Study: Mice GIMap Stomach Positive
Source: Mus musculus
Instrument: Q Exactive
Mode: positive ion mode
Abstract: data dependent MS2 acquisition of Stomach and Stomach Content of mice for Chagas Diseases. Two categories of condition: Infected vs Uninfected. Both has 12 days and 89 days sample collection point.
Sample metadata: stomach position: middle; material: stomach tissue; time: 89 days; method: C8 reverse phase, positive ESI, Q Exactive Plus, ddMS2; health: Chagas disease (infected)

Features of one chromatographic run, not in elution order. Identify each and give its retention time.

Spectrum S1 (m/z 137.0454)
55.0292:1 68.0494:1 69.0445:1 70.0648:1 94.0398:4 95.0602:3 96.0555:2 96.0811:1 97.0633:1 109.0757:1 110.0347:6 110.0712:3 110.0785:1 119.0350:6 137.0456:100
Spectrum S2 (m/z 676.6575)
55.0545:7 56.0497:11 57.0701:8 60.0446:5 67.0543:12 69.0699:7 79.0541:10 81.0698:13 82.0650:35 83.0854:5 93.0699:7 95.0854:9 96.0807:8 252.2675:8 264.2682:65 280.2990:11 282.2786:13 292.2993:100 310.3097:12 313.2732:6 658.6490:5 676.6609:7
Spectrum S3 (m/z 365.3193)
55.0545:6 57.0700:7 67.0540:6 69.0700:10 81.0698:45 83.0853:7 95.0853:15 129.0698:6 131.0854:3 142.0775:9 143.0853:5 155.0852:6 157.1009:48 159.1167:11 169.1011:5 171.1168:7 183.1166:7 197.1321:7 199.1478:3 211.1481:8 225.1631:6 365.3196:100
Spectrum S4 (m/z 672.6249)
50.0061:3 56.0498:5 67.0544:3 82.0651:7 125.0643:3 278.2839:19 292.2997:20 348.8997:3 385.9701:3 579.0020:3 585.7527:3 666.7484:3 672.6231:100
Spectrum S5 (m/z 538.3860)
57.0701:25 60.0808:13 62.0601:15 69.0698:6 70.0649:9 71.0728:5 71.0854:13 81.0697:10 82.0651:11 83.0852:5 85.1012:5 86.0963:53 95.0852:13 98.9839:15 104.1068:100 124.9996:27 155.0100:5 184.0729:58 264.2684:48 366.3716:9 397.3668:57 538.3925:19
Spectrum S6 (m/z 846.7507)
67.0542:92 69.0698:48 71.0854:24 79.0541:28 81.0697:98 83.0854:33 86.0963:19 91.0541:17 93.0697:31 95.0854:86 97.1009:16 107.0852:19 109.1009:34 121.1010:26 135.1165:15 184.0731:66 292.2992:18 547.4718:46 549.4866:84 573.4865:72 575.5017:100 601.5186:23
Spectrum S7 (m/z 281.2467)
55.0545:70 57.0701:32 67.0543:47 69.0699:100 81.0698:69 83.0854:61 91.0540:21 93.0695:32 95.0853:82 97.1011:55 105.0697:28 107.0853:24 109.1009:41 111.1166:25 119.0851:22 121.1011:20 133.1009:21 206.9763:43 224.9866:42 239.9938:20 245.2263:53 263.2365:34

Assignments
S1 (137.0454): Likely formula C5H4N4O ([M+H]+, ion C5H5N4O+). Elutes at 5.5 min.
Annotated peaks: 55.0292 C2H3N2+ (C3H2N2O lost) | 69.0445 C3H5N2+ (C2N2O lost) | 94.0398 C4H4N3+ (HNCO lost) | 110.0347 C4H4N3O+ (HCN lost) | 119.0350 C5H3N4+ (H2O lost) | 137.0456 precursor
Structure candidates for C5H4N4O [M+H]+, most likely first: Hypoxanthine, Oc1ncnc2nc[nH]c12: 0.23 | Allopurinol, Oc1ncnc2n[nH]cc12: 0.12 | not listed: 0.65
S2 (676.6575): Cer 44:2;O2, C44H85NO3, [M+H]+; ceramide by its class-specific fragments. Elutes at 5.3 min.
Annotated peaks: 55.0545 C4H7+ | 56.0497 C3H6N+ | 57.0701 C4H9+ | 60.0446 C2H6NO+ | 67.0543 C5H7+ | 69.0699 C5H9+ | 79.0541 C6H7+ | 81.0698 C6H9+ | 82.0650 C5H8N+ | 83.0854 C6H11+ | 93.0699 C7H9+ | 95.0854 C7H11+ | 96.0807 C6H10N+ | 252.2675 C17H34N+ | 264.2682 C18H34N+ | 280.2990 C19H38N+ | 282.2786 C18H36NO+ | 292.2993 C20H38N+ | 310.3097 C20H40NO+ | 313.2732 C19H37O3+ | 658.6490 C44H84NO2+ (H2O lost) | 676.6609 precursor
S3 (365.3193): Composition C27H41+; not identified further. Class: Steroids and steroid derivatives. Elutes at 5.4 min.
Annotated peaks: 55.0545 C4H7+ | 57.0700 C4H9+ | 67.0540 C5H7+ | 69.0700 C5H9+ | 81.0698 C6H9+ | 83.0853 C6H11+ | 95.0853 C7H11+ | 129.0698 C10H9+ | 131.0854 C10H11+ | 142.0775 C11H10+• | 143.0853 C11H11+ | 155.0852 C12H11+ | 157.1009 C12H13+ | 159.1167 C12H15+ | 169.1011 C13H13+ (C14H28 lost) | 171.1168 C13H15+ (C14H26 lost) | 183.1166 C14H15+ (C13H26 lost) | 197.1321 C15H17+ (C12H24 lost) | 199.1478 C15H19+ (C12H22 lost) | 211.1481 C16H19+ (C11H22 lost) | 225.1631 C17H21+ (C10H20 lost) | 365.3196 precursor
S4 (672.6249): [M+Na]+ of Cer 42:1;O2, C42H83NO3. Another ion of the same compound would help confirm this. Elutes at 5.5 min.
Annotated peaks: 56.0498 C3H6N+ | 67.0544 C5H7+ | 82.0651 C5H8N+ | 278.2839 C19H36N+ | 292.2997 C20H38N+ | 672.6231 precursor
S5 (538.3860): Composition C27H57NO7P+; not identified further. Class: Glycerophospholipids. Elutes at 5.7 min.
Annotated peaks: 57.0701 C4H9+ | 60.0808 C3H10N+ | 62.0601 C2H8NO+ | 69.0698 C5H9+ | 70.0649 C4H8N+ | 71.0854 C5H11+ | 81.0697 C6H9+ | 82.0651 C5H8N+ | 83.0852 C6H11+ | 85.1012 C6H13+ | 86.0963 C5H12N+ | 95.0852 C7H11+ | 98.9839 H4O4P+ | 104.1068 C5H14NO+ | 124.9996 C2H6O4P+ | 155.0100 C3H8O5P+ | 184.0729 C5H15NO4P+ | 264.2684 C18H34N+ | 366.3716 C24H48NO+ (C3H9O6P lost) | 397.3668 C25H49O3+ (C2H8NO4P lost)
S6 (846.7507): Formula only (level 4): ion C53H100NO6+; adduct uncertain. Elutes at 5.1 min.
Annotated peaks: 67.0542 C5H7+ | 69.0698 C5H9+ | 71.0854 C5H11+ | 79.0541 C6H7+ | 81.0697 C6H9+ | 83.0854 C6H11+ | 86.0963 C5H12N+ | 91.0541 C7H7+ | 93.0697 C7H9+ | 95.0854 C7H11+ | 97.1009 C7H13+ | 107.0852 C8H11+ | 109.1009 C8H13+ | 121.1010 C9H13+ | 135.1165 C10H15+ | 184.0731 C9H12O4+• | 292.2992 C20H38N+ | 547.4718 C35H63O4+ | 549.4866 C35H65O4+ | 573.4865 C37H65O4+ | 575.5017 C37H67O4+ | 601.5186 C39H69O4+
S7 (281.2467): C18H32O2, [M+H]+: FA 18:2 or an isomer (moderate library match). Class: fatty acid. Elutes at 6.9 min.
Annotated peaks: 55.0545 C4H7+ | 57.0701 C4H9+ | 67.0543 C5H7+ | 69.0699 C5H9+ | 81.0698 C6H9+ | 83.0854 C6H11+ (C12H22O2 lost) | 91.0540 C7H7+ (C11H26O2 lost) | 93.0695 C7H9+ (C11H24O2 lost) | 95.0853 C7H11+ (C11H22O2 lost) | 97.1011 C7H13+ (C11H20O2 lost) | 105.0697 C8H9+ (C10H24O2 lost) | 107.0853 C8H11+ (C10H22O2 lost) | 109.1009 C8H13+ (C10H20O2 lost) | 111.1166 C8H15+ (C10H18O2 lost) | 119.0851 C9H11+ (C9H22O2 lost) | 121.1011 C9H13+ (C9H20O2 lost) | 133.1009 C10H13+ (C8H20O2 lost) | 245.2263 C18H29+ (2 H2O lost) | 263.2365 C18H31O+ (H2O lost)
